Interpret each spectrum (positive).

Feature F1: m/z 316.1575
67.0547[120] <C5H7+>; 76.0220[98] <C2H6NS+>; 79.0544[122] <C6H7+>; 81.0702[193] <C6H9+>; 86.0061[131] <C3H4NS+>; 88.0395[98] <C3H6NO2+>; 91.0545[136] <C7H7+>; 93.0702[191] <C7H9+>; 97.0108[118] <C5H5S+>; 99.0265[136] <C5H7S+>; 105.0701[97] <C8H9+>; 107.0857[105] <C8H11+>; 122.0272[126] <C3H8NO2S+ (loss of C12H18O2)>; 132.0116[411] <C4H6NO2S+ (loss of C11H20O2)>; 133.1014[243] <C10H13+ (loss of C5H13NO4S)>; 147.1170[207] <C11H15+ (loss of C4H11NO4S)>; 149.1329[208] <C11H17+ (loss of C4H9NO4S)>; 157.1014[110] <C12H13+ (loss of C3H13NO4S)>; 177.1278[161] <C12H17O+ (loss of C3H9NO3S)>; 191.0886[101] <C12H15S+ (loss of C3H11NO4)>; 191.1435[148] <C13H19O+ (loss of C2H7NO3S)>; 194.1545[122] <C12H20NO+ (loss of C3H6O3S)>; 209.0998[147] <C12H17OS+ (loss of C3H9NO3)>; 212.1648[128] <C12H22NO2+ (loss of C3H4O2S)>; 252.1421[122] <C14H22NOS+ (loss of CH2O2 + H2O)>; 270.1525[342] <C14H24NO2S+ (loss of CH2O2)>; 298.1476[197] <C15H24NO3S+ (loss of H2O)>; 316.1583[1000] <precursor>
Annotation: Likely formula C15H25NO4S ([M+H]+, ion C15H26NO4S+). Likely class: Carboxylic acids and derivatives. Retention 3.7 min.
Possible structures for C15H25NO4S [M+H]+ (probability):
O=C(O)CCCCCCC=CCCC1NC(C(=O)O)CS1 (in silico), p=0.11
not listed, p=0.89

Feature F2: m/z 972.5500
70.0655[1000] <C4H8N+>; 72.0811[149] <C4H10N+>; 84.0444[109] <C4H6NO+>; 84.0811[101] <C5H10N+>; 86.0966[522] <C5H12N+>; 87.0553[28]; 101.0711[130] <C4H9N2O+>; 110.0713[44] <C5H8N3+>; 120.0809[208] <C8H10N+>; 129.1021[44]; 132.0772[103] <C4H10N3O2+>; 136.0758[40] <C8H10NO+>; 196.1445[108] <C10H18N3O+>; 197.1286[211] <C10H17N2O2+>; 214.1555[193] <C10H20N3O2+>; 217.1340[410] <C13H17N2O+>; 224.1399[56] <C11H18N3O2+>; 226.0837[39]; 242.1501[175] <C11H20N3O3+>; 243.1085[60]; 245.1290[183] <C14H17N2O2+>; 338.2061[39]; 355.2356[125]; 359.1734[133]; 487.2328[44]; 515.2202[29]; 618.3232[122]; 680.5109[27]
Annotation: Likely formula C46H73N11O12 ([M+H]+, ion C46H74N11O12+). Retention 3.8 min.

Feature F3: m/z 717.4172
70.0655[924] <C4H8N+>; 72.0811[332] <C4H10N+>; 84.0446[61] <C4H6NO+>; 86.0966[1000] <C5H12N+>; 102.0551[61] <C4H8NO2+>; 110.0713[80] <C5H8N3+>; 120.0810[89] <C8H10N+>; 155.0820[27]; 159.0922[50] <C10H11N2+>; 171.1133[20]; 183.1495[81] <C10H19N2O+>; 185.1651[731] <C10H21N2O+>; 186.1685[53]; 197.1285[106] <C10H17N2O2+>; 201.1239[26]; 211.1446[63] <C11H19N2O2+>; 213.1600[604] <C11H21N2O2+>; 214.1634[23]; 215.1397[80] <C10H19N2O3+>; 229.1189[76]; 263.1393[734] <C14H19N2O3+>; 264.1425[63]; 314.2080[21]; 342.2033[484] <C16H28N3O5+>; 343.2066[54]; 427.2933[29]; 455.2858[52] <C22H39N4O6+>
Annotation: Likely formula C36H56N6O9 ([M+H]+, ion C36H57N6O9+). Likely class: Carboxylic acids and derivatives. Retention 3.7 min.
Possible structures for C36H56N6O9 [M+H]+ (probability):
CCC(C)C(N)C(=O)NC(C(=O)NC(CCC(=O)O)C(=O)NC(C(=O)N1CCCC1C(=O)NC(Cc1ccccc1)C(=O)O)C(C)CC)C(C)C (in silico), p=0.10
not listed, p=0.90

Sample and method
Sample origin: Mus musculus
Instrument: Q Exactive
Study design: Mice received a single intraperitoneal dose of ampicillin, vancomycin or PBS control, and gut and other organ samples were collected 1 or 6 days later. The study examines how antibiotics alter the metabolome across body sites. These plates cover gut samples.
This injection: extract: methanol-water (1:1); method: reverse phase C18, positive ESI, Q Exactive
Title: ABX 3D Mouse Plates 1-16
Repository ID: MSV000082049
